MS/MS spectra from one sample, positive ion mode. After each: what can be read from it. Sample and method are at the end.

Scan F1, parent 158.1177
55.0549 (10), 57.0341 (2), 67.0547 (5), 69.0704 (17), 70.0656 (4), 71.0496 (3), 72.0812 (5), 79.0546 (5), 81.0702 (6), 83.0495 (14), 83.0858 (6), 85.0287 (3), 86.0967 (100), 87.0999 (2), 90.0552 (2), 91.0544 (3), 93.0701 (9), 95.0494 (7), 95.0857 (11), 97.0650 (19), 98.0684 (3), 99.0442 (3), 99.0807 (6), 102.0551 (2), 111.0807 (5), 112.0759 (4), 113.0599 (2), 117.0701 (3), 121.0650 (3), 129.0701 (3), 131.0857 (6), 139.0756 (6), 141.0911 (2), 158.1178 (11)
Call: Composition C8H16NO2+; not identified further. Retention time: 130 s.
Structure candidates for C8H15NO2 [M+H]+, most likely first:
  10% 4-amino-5-methylheptane-2,3-dione, CCC(C)C(N)C(=O)C(C)=O
  90% not listed
Peak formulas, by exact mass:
  158.1178 precursor
  111.0807 C7H11O+ (loss of CH5NO)
  99.0807 C6H11O+ (loss of C2H5NO)
  97.0650 C6H9O+ (loss of C2H7NO)
  95.0857 C7H11+ (loss of CH5NO2)
  95.0494 C6H7O+ (loss of C2H9NO)
  93.0701 C7H9+ (loss of CH7NO2)
  86.0967 C5H12N+ (loss of C3H4O2)
  83.0858 C6H11+ (loss of C2H5NO2)
  83.0495 C5H7O+ (loss of C3H9NO)
  81.0702 C6H9+ (loss of C2H7NO2)
  79.0546 C6H7+ (loss of C2H9NO2)
  72.0812 C4H10N+ (loss of C4H6O2)
  70.0656 C4H8N+ (loss of C4H8O2)
  69.0704 C5H9+ (loss of C3H7NO2)
  67.0547 C5H7+ (loss of C3H9NO2)
  55.0549 C4H7+

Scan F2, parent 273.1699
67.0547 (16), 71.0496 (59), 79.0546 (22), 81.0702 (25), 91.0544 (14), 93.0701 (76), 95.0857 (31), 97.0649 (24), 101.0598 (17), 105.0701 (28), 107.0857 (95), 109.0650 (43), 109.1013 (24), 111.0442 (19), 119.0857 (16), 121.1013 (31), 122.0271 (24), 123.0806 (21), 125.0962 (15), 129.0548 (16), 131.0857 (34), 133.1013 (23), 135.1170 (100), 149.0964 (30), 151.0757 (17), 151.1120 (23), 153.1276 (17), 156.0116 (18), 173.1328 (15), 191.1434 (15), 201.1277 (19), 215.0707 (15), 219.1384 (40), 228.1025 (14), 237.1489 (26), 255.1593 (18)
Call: Best ion formula, uncertain: C14H25O5+. Retention time: 132 s.
Peak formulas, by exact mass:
  255.1593 C14H23O4+ (loss of H2O)
  237.1489 C14H21O3+ (loss of 2 H2O)
  219.1384 C14H19O2+ (loss of 3 H2O)
  201.1277 C14H17O+ (loss of H8O4)
  191.1434 C13H19O+ (loss of CH6O4)
  173.1328 C13H17+
  153.1276 C10H17O+
  151.1120 C10H15O+
  149.0964 C10H13O+
  135.1170 C10H15+
  131.0857 C10H11+
  129.0548 C6H9O3+
  125.0962 C8H13O+
  123.0806 C8H11O+
  119.0857 C9H11+
  111.0442 C6H7O2+
  109.1013 C8H13+
  109.0650 C7H9O+
  107.0857 C8H11+
  105.0701 C8H9+
  101.0598 C5H9O2+
  97.0649 C6H9O+
  95.0857 C7H11+
  93.0701 C7H9+
  91.0544 C7H7+
  81.0702 C6H9+
  79.0546 C6H7+
  71.0496 C4H7O+
  67.0547 C5H7+

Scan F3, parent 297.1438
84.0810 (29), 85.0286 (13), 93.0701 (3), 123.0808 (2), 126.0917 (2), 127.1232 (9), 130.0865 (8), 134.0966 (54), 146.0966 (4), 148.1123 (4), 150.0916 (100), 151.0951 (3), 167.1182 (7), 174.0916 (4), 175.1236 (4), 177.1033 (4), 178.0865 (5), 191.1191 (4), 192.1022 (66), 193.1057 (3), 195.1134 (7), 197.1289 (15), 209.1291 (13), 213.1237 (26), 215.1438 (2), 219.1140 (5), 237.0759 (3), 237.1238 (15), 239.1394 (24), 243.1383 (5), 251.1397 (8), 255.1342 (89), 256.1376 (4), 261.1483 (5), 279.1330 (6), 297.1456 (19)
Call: C14H21N2O5+; most likely C14H20N2O5 as [M+H]+. No structure assigned. Likely class: Carboxylic acids and derivatives. Retention time: 132 s.
Peak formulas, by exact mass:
  297.1456 precursor
  279.1330 C14H19N2O4+ (loss of H2O)
  255.1342 C12H19N2O4+ (loss of C2H2O)
  251.1397 C13H19N2O3+ (loss of CH2O2)
  239.1394 C12H19N2O3+ (loss of C2H2O2)
  237.1238 C12H17N2O3+ (loss of C2H4O2)
  219.1140 C12H15N2O2+ (loss of C2H6O3)
  213.1237 C10H17N2O3+ (loss of C4H4O2)
  209.1291 C11H17N2O2+ (loss of C3H4O3)
  197.1289 C10H17N2O2+
  195.1134 C10H15N2O2+
  192.1022 C11H14NO2+
  178.0865 C10H12NO2+
  167.1182 C9H15N2O+
  150.0916 C9H12NO+
  148.1123 C10H14N+
  146.0966 C10H12N+
  134.0966 C9H12N+
  130.0865 C6H12NO2+
  127.1232 C7H15N2+
  85.0286 C4H5O2+
  84.0810 C5H10N+

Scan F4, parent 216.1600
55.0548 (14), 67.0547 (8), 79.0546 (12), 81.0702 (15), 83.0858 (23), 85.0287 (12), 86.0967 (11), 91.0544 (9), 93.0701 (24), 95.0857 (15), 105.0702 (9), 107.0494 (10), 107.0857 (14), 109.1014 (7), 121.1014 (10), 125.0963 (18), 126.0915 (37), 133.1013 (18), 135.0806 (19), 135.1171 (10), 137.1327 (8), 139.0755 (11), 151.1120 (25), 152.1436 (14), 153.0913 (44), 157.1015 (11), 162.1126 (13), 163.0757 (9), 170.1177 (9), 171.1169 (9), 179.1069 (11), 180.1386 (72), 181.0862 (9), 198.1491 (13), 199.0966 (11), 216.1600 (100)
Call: Best ion formula, uncertain: C11H22NO3+. Retention time: 132 s.
Peak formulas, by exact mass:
  216.1600 precursor
  198.1491 C11H20NO2+ (loss of H2O)
  180.1386 C11H18NO+ (loss of 2 H2O)
  170.1177 C9H16NO2+ (loss of C2H6O)
  162.1126 C7H16NO3+ (loss of C4H6)
  153.0913 C9H13O2+ (loss of C2H9NO)
  152.1436 C10H18N+ (loss of CH2O2 + H2O)
  151.1120 C10H15O+ (loss of CH7NO2)
  139.0755 C8H11O2+ (loss of C3H11NO)
  137.1327 C10H17+ (loss of CH5NO3)
  135.1171 C10H15+ (loss of CH7NO3)
  135.0806 C9H11O+ (loss of C2H11NO2)
  126.0915 C7H12NO+ (loss of C4H10O2)
  125.0963 C8H13O+ (loss of C3H9NO2)
  109.1014 C8H13+
  107.0857 C8H11+
  107.0494 C7H7O+
  105.0702 C8H9+
  95.0857 C7H11+
  93.0701 C7H9+
  91.0544 C7H7+
  86.0967 C5H12N+
  85.0287 C4H5O2+
  83.0858 C6H11+
  81.0702 C6H9+
  79.0546 C6H7+
  67.0547 C5H7+
  55.0548 C4H7+

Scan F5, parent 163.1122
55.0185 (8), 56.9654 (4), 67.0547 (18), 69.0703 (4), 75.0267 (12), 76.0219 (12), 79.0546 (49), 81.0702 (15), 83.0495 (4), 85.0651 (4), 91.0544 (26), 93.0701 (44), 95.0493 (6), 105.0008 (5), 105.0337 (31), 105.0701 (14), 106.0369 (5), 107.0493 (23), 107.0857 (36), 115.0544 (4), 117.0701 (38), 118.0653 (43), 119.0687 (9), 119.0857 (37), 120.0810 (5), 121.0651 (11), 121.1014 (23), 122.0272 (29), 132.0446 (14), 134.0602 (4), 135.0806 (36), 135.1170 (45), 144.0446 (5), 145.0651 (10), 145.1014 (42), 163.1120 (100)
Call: Composition C11H15O+; not identified further. May be an in-source fragment. Retention time: 132 s.
Peak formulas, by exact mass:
  163.1120 precursor
  145.1014 C11H13+ (loss of H2O)
  135.1170 C10H15+ (loss of CO)
  135.0806 C9H11O+ (loss of C2H4)
  121.0651 C8H9O+ (loss of C3H6)
  119.0857 C9H11+ (loss of C2H4O)
  117.0701 C9H9+ (loss of C2H6O)
  115.0544 C9H7+ (loss of C2H8O)
  107.0857 C8H11+ (loss of C3H4O)
  107.0493 C7H7O+ (loss of C4H8)
  105.0701 C8H9+ (loss of C3H6O)
  105.0337 C7H5O+ (loss of C4H10)
  95.0493 C6H7O+ (loss of C5H8)
  93.0701 C7H9+ (loss of C4H6O)
  91.0544 C7H7+ (loss of C4H8O)
  85.0651 C5H9O+ (loss of C6H6)
  83.0495 C5H7O+ (loss of C6H8)
  81.0702 C6H9+ (loss of C5H6O)
  79.0546 C6H7+ (loss of C5H8O)
  69.0703 C5H9+ (loss of C6H6O)
  67.0547 C5H7+ (loss of C6H8O)
  55.0185 C3H3O+

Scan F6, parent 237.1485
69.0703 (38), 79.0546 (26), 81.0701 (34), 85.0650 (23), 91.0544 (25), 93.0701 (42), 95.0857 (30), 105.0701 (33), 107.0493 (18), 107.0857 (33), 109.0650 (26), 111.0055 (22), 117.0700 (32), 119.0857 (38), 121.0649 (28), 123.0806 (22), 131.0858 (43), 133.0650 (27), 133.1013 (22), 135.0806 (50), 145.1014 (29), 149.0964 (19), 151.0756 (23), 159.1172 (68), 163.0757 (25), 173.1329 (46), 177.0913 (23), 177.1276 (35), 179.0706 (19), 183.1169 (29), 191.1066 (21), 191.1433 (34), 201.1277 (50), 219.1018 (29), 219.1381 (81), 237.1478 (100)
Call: Composition C14H21O3+; not identified further. Possibly an in-source product of F2. Retention time: 132 s.
Peak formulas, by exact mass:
  237.1478 precursor
  219.1381 C14H19O2+ (loss of H2O)
  201.1277 C14H17O+ (loss of 2 H2O)
  191.1433 C13H19O+ (loss of CH2O2)
  191.1066 C12H15O2+ (loss of C2H6O)
  183.1169 C14H15+ (loss of 3 H2O)
  179.0706 C10H11O3+ (loss of C4H10)
  177.1276 C12H17O+ (loss of C2H4O2)
  177.0913 C11H13O2+ (loss of C3H8O)
  173.1329 C13H17+ (loss of CH2O2 + H2O)
  163.0757 C10H11O2+ (loss of C4H10O)
  159.1172 C12H15+ (loss of C2H6O3)
  151.0756 C9H11O2+ (loss of C5H10O)
  149.0964 C10H13O+ (loss of C4H8O2)
  145.1014 C11H13+ (loss of C3H8O3)
  135.0806 C9H11O+
  133.0650 C9H9O+
  131.0858 C10H11+
  123.0806 C8H11O+
  121.0649 C8H9O+
  119.0857 C9H11+
  117.0700 C9H9+
  109.0650 C7H9O+
  107.0857 C8H11+
  107.0493 C7H7O+
  105.0701 C8H9+
  95.0857 C7H11+
  93.0701 C7H9+
  91.0544 C7H7+
  85.0650 C5H9O+
  81.0701 C6H9+
  79.0546 C6H7+
  69.0703 C5H9+

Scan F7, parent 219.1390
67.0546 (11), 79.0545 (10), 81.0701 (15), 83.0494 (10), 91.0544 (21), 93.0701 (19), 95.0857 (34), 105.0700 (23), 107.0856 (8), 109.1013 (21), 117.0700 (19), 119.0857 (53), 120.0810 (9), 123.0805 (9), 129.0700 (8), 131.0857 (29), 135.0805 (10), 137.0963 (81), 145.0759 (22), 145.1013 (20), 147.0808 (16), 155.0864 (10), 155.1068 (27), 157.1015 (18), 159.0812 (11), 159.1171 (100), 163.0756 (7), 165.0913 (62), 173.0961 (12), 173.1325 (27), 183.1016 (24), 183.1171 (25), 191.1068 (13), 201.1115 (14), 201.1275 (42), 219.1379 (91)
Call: Composition C14H19O2+; not identified further. Retention time: 133 s.
Peak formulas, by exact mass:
  219.1379 precursor
  201.1275 C14H17O+ (loss of H2O)
  191.1068 C12H15O2+ (loss of C2H4)
  183.1171 C14H15+ (loss of 2 H2O)
  173.1325 C13H17+ (loss of CH2O2)
  173.0961 C12H13O+ (loss of C2H6O)
  165.0913 C10H13O2+ (loss of C4H6)
  163.0756 C10H11O2+ (loss of C4H8)
  159.1171 C12H15+ (loss of C2H4O2)
  159.0812 C11H11O+ (loss of C3H8O)
  157.1015 C12H13+ (loss of C2H6O2)
  155.1068 C9H15O2+ (loss of C5H4)
  155.0864 C12H11+ (loss of C2H8O2)
  147.0808 C10H11O+ (loss of C4H8O)
  145.1013 C11H13+ (loss of C3H6O2)
  137.0963 C9H13O+ (loss of C5H6O)
  135.0805 C9H11O+ (loss of C5H8O)
  131.0857 C10H11+ (loss of C4H8O2)
  129.0700 C10H9+ (loss of C4H10O2)
  123.0805 C8H11O+ (loss of C6H8O)
  119.0857 C9H11+
  117.0700 C9H9+
  109.1013 C8H13+
  107.0856 C8H11+
  105.0700 C8H9+
  95.0857 C7H11+
  93.0701 C7H9+
  91.0544 C7H7+
  83.0494 C5H7O+
  81.0701 C6H9+
  79.0545 C6H7+
  67.0546 C5H7+

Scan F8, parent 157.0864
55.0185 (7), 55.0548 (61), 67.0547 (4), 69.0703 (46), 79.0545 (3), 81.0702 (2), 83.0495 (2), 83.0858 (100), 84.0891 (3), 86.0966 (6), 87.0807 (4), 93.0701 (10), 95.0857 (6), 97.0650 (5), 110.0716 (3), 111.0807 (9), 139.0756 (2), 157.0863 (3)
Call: Composition C8H13O3+; not identified further. Retention time: 133 s.
Peak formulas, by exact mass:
  157.0863 precursor
  111.0807 C7H11O+ (loss of CH2O2)
  97.0650 C6H9O+ (loss of C2H4O2)
  95.0857 C7H11+ (loss of CH2O3)
  93.0701 C7H9+ (loss of CH2O2 + H2O)
  87.0807 C5H11O+ (loss of C3H2O2)
  83.0858 C6H11+ (loss of C2H2O3)
  69.0703 C5H9+ (loss of C3H4O3)
  55.0548 C4H7+
  55.0185 C3H3O+

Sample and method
Species: Homo sapiens
Acquired on: Q Exactive
Run details: extract: methanol; material: urine; method: C18 positive ESI, Q Exactive; clinical group: healthy
Project: Amerindians UrbanizationGradient
